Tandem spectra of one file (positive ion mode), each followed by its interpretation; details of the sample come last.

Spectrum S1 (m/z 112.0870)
54.0343=2 = C3H4N+ loss of C2H6N2, 55.0546=2 = C4H7+ loss of CH3N3, 56.0496=1 = C3H6N+ loss of C2H4N2, 58.0655=1 = C3H8N+ loss of C2H2N2, 68.0499=4 = C4H6N+ loss of CH4N2, 69.0448=1 = C3H5N2+ loss of C2H5N, 70.0653=23 = C4H8N+ loss of CH2N2, 71.0607=12 = C3H7N2+ loss of C2H3N, 79.9971=1, 83.0857=2
85.0763=9 = C4H9N2+ loss of HCN, 89.0021=11, 95.0606=9 = C5H7N2+ loss of NH3, 97.0636=1, 97.0762=1, 98.0075=6, 112.0872=100 = precursor
ID: Ion formula C5H10N3+; adduct and structure open. Class: Azoles. RT = 19.2 min

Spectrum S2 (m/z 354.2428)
91.0544=10 = C7H7+, 105.0701=28 = C8H9+, 117.0700=3, 119.0858=45 = C9H11+, 128.0621=2, 131.0860=20 = C10H11+, 133.1011=3, 143.0857=8 = C11H11+, 145.1015=7 = C11H13+, 159.1171=100 = C12H15+ loss of C11H17NO2
161.0964=53 = C11H13O+ loss of C12H19NO, 175.1124=2, 189.1277=8 = C13H17O+ loss of C10H15NO, 293.1896=2, 337.2162=3, 354.2431=28 = precursor
ID: Ion C23H32NO2+, likely [M+NH4]+ of C23H28O2; structure open. RT = 19.0 min

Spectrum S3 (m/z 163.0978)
54.0343=77 = C3H4N+ loss of C5H7N3, 70.0201=5, 81.0449=45 = C4H5N2+ loss of C4H6N2, 82.0526=40, 93.0705=8, 95.0607=16 = C5H7N2+ loss of C3H4N2, 97.0769=5 = C5H9N2+ loss of C3H2N2, 109.0762=5 = C6H9N2+ loss of C2H2N2, 121.0648=7, 122.0714=50 = C6H8N3+ loss of C2H3N
123.0794=38 = C6H9N3+•, 136.0870=22 = C7H10N3+ loss of HCN, 140.0821=9, 154.9616=5, 163.0981=100 = precursor
ID: Ion formula C8H11N4+; adduct and structure open. RT = 19.4 min

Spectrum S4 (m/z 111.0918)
56.0500=3 = C3H6N+ loss of C3H5N, 61.0725=1, 68.0498=7 = C4H6N+ loss of C2H5N, 70.0654=26 = C4H8N+ loss of C2H3N, 78.9946=1, 78.9995=1, 79.9707=1, 83.0607=2 = C4H7N2+ loss of C2H4, 88.0043=15, 94.0652=2 = C6H8N+ loss of NH3
97.0097=6, 99.8766=1, 111.0919=100 = precursor
ID: Ion formula C6H11N2+; adduct and structure open. RT = 19.6 min

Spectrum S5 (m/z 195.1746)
57.0703=38 = C4H9+ loss of C9H14O, 83.0494=8 = C5H7O+ loss of C8H16, 95.0493=5 = C6H7O+ loss of C7H16, 124.0885=2, 138.0668=4, 139.1120=84 = C9H15O+ loss of C4H8, 167.0702=5, 195.1747=100 = precursor
ID: Ion formula C13H23O+; adduct and structure open. RT = 18.4 min

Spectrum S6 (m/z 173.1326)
70.8869=4, 82.0025=4, 91.0543=25 = C7H7+ loss of C6H10, 105.0698=8 = C8H9+ loss of C5H8, 115.0544=5 = C9H7+ loss of C4H10, 116.0620=6, 117.0699=7 = C9H9+ loss of C4H8, 119.0857=16 = C9H11+ loss of C4H6, 123.1492=4, 129.0700=26 = C10H9+ loss of C3H8
130.0780=5, 131.0858=89 = C10H11+ loss of C3H6, 143.0860=31 = C11H11+ loss of C2H6, 144.0933=9 = C11H12+•, 145.1016=42 = C11H13+ loss of C2H4, 158.1092=24 = C12H14+•, 173.1326=100 = precursor
ID: Ion formula C13H17+; adduct and structure open. RT = 18.7 min

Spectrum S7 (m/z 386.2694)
91.0542=7 = C7H7+, 105.0699=8 = C8H9+, 117.0704=6 = C9H9+, 119.0859=17 = C9H11+, 129.0697=6 = C10H9+, 131.0853=28 = C10H11+, 133.1016=16 = C10H13+, 144.0936=27 = C11H12+•, 159.0807=5 = C11H11O+, 159.1171=41 = C12H15+
161.0961=5 = C11H13O+, 161.1323=14 = C12H17+, 191.1435=100 = C13H19O+ loss of C11H17NO2, 209.7888=4, 314.0221=3, 334.6966=3, 337.2156=39, 344.8806=4
ID: Ion C24H36NO3+, likely [M+NH4]+ of C24H32O3; structure open. RT = 19.3 min

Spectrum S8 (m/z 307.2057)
91.0544=8 = C7H7+, 93.0702=2 = C7H9+, 105.0702=21 = C8H9+, 117.0700=2 = C9H9+ loss of C13H18O, 119.0857=11 = C9H11+ loss of C13H16O, 128.0622=2, 129.0701=5 = C10H9+ loss of C12H18O, 131.0859=5 = C10H11+ loss of C12H16O, 133.1014=1 = C10H13+ loss of C12H14O, 142.0781=1
143.0858=5 = C11H11+ loss of C11H16O, 144.0937=3 = C11H12+•, 145.1013=2 = C11H13+ loss of C11H14O, 158.1081=1, 159.0809=5 = C11H11O+ loss of C11H16, 159.1173=9 = C12H15+ loss of C10H12O, 161.0961=4 = C11H13O+ loss of C11H14, 161.1339=4, 169.1014=1 = C13H13+ loss of C9H14O, 191.0850=1 = C15H11+ loss of C7H16O
205.1014=6 = C16H13+ loss of C6H14O, 219.1171=8 = C17H15+ loss of C5H12O, 220.1247=2 = C17H16+•, 234.1410=2 = C18H18+•, 249.1630=2, 262.8216=1, 263.1800=8 = C20H23+ loss of C2H4O, 307.2059=100 = precursor
ID: Ion formula C22H27O+; adduct and structure open. RT = 19.4 min

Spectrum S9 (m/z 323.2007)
72.0632=6, 91.0543=11 = C7H7+, 105.0702=21 = C8H9+, 119.0856=36 = C9H11+, 128.0624=10 = C10H8+•, 131.0858=9 = C10H11+ loss of C12H16O2, 133.1017=10 = C10H13+ loss of C12H14O2, 143.0859=31 = C11H11+ loss of C11H16O2, 145.1016=100 = C11H13+ loss of C11H14O2, 161.0961=68 = C11H13O+ loss of C11H14O
175.1115=7 = C12H15O+ loss of C10H12O, 261.1619=8, 264.8506=6, 266.7472=6, 291.1744=7 = C21H23O+ loss of CH4O, 300.0629=11, 305.1911=10 = C22H25O+ loss of H2O
ID: Ion formula C22H27O2+; adduct and structure open. RT = 18.7 min

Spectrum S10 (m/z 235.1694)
57.0703=5 = C4H9+ loss of C11H14O2, 68.9503=4, 85.9497=5, 95.0855=4 = C7H11+ loss of C8H12O2, 105.0698=8 = C8H9+ loss of C7H14O2, 117.0699=21 = C9H9+ loss of C6H14O2, 119.0857=22 = C9H11+ loss of C6H12O2, 129.0703=7 = C10H9+ loss of C5H14O2, 131.0860=5 = C10H11+ loss of C5H12O2, 133.1012=5 = C10H13+ loss of C5H10O2
137.8191=5, 142.0783=6, 145.1012=25 = C11H13+ loss of C4H10O2, 153.1252=5, 156.0936=5, 159.1172=8 = C12H15+ loss of C3H8O2, 161.1331=8 = C12H17+ loss of C3H6O2, 173.1333=23 = C13H17+ loss of C2H6O2, 175.1481=16 = C13H19+ loss of C2H4O2, 185.1330=49 = C14H17+ loss of CH6O2
187.1483=8 = C14H19+ loss of CH4O2, 189.1275=11 = C13H17O+ loss of C2H6O, 203.1433=74 = C14H19O+ loss of CH4O, 235.1694=100 = precursor
ID: Ion formula C15H23O2+; adduct and structure open. RT = 18.5 min

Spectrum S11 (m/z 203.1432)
55.9538=1, 91.0546=7 = C7H7+ loss of C7H12O, 105.0700=5 = C8H9+ loss of C6H10O, 111.9687=5, 117.0701=3 = C9H9+ loss of C5H10O, 119.0858=25 = C9H11+ loss of C5H8O, 128.0617=1, 129.0703=2 = C10H9+ loss of C4H10O, 131.0858=2 = C10H11+ loss of C4H8O, 133.1010=9 = C10H13+ loss of C4H6O
144.0935=2, 145.1015=2 = C11H13+ loss of C3H6O, 147.0804=3 = C10H11O+ loss of C4H8, 147.1171=12 = C11H15+ loss of C3H4O, 159.0808=2 = C11H11O+ loss of C3H8, 161.1325=3 = C12H17+ loss of C2H2O, 170.1087=2, 174.1043=7 = C12H14O+•, 175.1118=2 = C12H15O+ loss of C2H4, 175.1486=2 = C13H19+ loss of CO
185.1326=3 = C14H17+ loss of H2O, 187.1119=1 = C13H15O+ loss of CH4, 203.1433=100 = precursor
ID: Ion formula C14H19O+; adduct and structure open. RT = 18.5 min

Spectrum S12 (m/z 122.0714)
54.0344=11 = C3H4N+ loss of C3H4N2, 68.0498=10 = C4H6N+ loss of C2H2N2, 81.0450=24 = C4H5N2+ loss of C2H3N, 82.0529=11, 91.0545=1, 95.0606=14 = C5H7N2+ loss of HCN, 105.0446=1 = C6H5N2+ loss of NH3, 105.0700=1, 107.0731=3, 122.0716=100 = precursor
ID: Ion formula C6H8N3+; adduct and structure open. RT = 19.7 min

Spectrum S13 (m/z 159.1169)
57.0339=3, 72.0446=5, 72.0810=3, 91.0544=13 = C7H7+ loss of C5H8, 105.0702=5 = C8H9+ loss of C4H6, 115.0545=3, 116.0624=4, 129.0700=11 = C10H9+ loss of C2H6, 130.0779=14 = C10H10+•, 131.0858=100 = C10H11+ loss of C2H4
144.0936=6, 159.1171=78 = precursor
ID: Ion formula C12H15+; adduct and structure open. RT = 19.0 min

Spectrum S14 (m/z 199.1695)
55.0547=13 = C4H7+ loss of C8H16O2, 57.0703=2, 69.0701=100 = C5H9+ loss of C7H14O2, 71.0494=4 = C4H7O+ loss of C8H16O, 74.0966=11, 83.0856=3, 100.0758=4, 111.1170=85 = C8H15+ loss of C4H8O2, 158.1540=13
ID: Ion formula C12H23O2+; adduct and structure open. RT = 19.3 min.
Chance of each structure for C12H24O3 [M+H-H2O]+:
0.16 CC(C)C(=O)OCC(C)(C)C(O)C(C)C
0.84 something else

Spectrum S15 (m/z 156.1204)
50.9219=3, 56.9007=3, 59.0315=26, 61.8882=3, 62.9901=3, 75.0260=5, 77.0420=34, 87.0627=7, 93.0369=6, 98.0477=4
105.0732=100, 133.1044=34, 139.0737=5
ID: Unassigned. RT = 19.6 min

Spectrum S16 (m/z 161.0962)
55.0184=8 = C3H3O+ loss of C8H10, 74.0720=5, 91.0544=38 = C7H7+ loss of C4H6O, 105.0702=99 = C8H9+ loss of C3H4O, 115.0543=6 = C9H7+ loss of C2H6O, 117.0698=11 = C9H9+ loss of C2H4O, 119.0859=100 = C9H11+ loss of C2H2O, 128.0624=49 = C10H8+•, 133.1016=49 = C10H13+ loss of CO, 143.0858=74 = C11H11+ loss of H2O
155.0612=7, 161.0962=27 = precursor
ID: Ion formula C11H13O+; adduct and structure open. RT = 18.4 min

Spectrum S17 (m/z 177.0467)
65.0528=4, 141.0701=58 = C11H9+ loss of HCl, 142.0781=48 = C11H10+•, 177.0468=100 = precursor
ID: Ion C11H10Cl+, likely [M+H]+ of C11H9Cl; structure open. RT = 18.6 min.
Chance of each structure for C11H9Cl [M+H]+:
0.35 1-chloro-2-methylnaphthalene, Cc1ccc2ccccc2c1Cl
0.12 1-chloro-3-methylazulene, Cc1cc(Cl)c2cccccc1-2
0.08 1-chloro-2-methylazulene, Cc1cc2cccccc-2c1Cl
0.45 something else

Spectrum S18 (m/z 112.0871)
54.0343=2 = C3H4N+ loss of C2H6N2, 55.0547=1 = C4H7+ loss of CH3N3, 56.0500=1, 58.0655=1 = C3H8N+ loss of C2H2N2, 59.0609=1, 67.0294=1, 68.0498=4 = C4H6N+ loss of CH4N2, 70.0654=18 = C4H8N+ loss of CH2N2, 71.0245=1, 71.0606=13 = C3H7N2+ loss of C2H3N
83.0858=2, 84.0558=2 = C3H6N3+ loss of C2H4, 85.0762=8 = C4H9N2+ loss of HCN, 89.0019=4, 95.0607=8 = C5H7N2+ loss of NH3, 97.0637=1, 97.0764=2, 98.0076=2, 112.0872=100 = precursor
ID: Ion formula C5H10N3+; adduct and structure open. RT = 19.6 min

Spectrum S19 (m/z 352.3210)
53.0487=3, 55.0548=11 = C4H7+, 57.0705=23 = C4H9+, 65.9678=3, 67.0546=42 = C5H7+, 69.0703=13 = C5H9+, 79.0543=4 = C6H7+, 81.0702=40 = C6H9+, 83.0859=5 = C6H11+, 88.0742=3
95.0857=29 = C7H11+, 109.1014=15 = C8H13+, 123.1172=5 = C9H15+, 137.1317=4, 311.2567=5, 317.2839=4, 335.2950=100 = C22H39O2+ loss of NH3, 352.3211=81 = precursor
ID: Ion formula C22H42NO2+; adduct and structure open. RT = 19.4 min

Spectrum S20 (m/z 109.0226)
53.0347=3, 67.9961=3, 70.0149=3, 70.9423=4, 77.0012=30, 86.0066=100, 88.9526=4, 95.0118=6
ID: No confident match or formula. RT = 18.4 min

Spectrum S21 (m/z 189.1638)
79.0127=1, 90.0174=2, 91.0546=3 = C7H7+ loss of C7H14, 105.0702=10 = C8H9+ loss of C6H12, 115.0543=2, 117.0697=2, 119.0856=9 = C9H11+ loss of C5H10, 131.0858=7 = C10H11+ loss of C4H10, 133.1014=57 = C10H13+ loss of C4H8, 144.0935=2
145.1016=10 = C11H13+ loss of C3H8, 147.1172=7 = C11H15+ loss of C3H6, 159.1170=10 = C12H15+ loss of C2H6, 161.1328=15 = C12H17+ loss of C2H4, 167.1974=2, 187.1478=6, 189.1641=100 = precursor
ID: Ion formula C14H21+; adduct and structure open. RT = 18.9 min.
Chance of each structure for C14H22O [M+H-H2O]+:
0.23 2,6-Di-tert-butylphenol, CC(C)(C)c1cccc(C(C)(C)C)c1O
0.77 something else

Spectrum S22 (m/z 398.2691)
56.9438=3, 91.0542=3, 105.0376=2, 105.0700=6 = C8H9+, 119.0857=14 = C9H11+, 141.0702=3, 143.0856=4, 161.0962=4 = C11H13O+, 212.8010=2, 219.1171=3
233.1333=3, 246.1413=4, 331.2061=4, 349.2163=100 = C24H29O2+ loss of CH7NO, 398.2680=22 = precursor
ID: Ion formula C25H36NO3+; adduct and structure open. RT = 18.7 min

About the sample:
Run type: medium control
Study: Chinese Hunan Fuzhuan brick tea project datasets
Keywords: dark tea, solid fermentation, Fuzhuan brick tea
MassIVE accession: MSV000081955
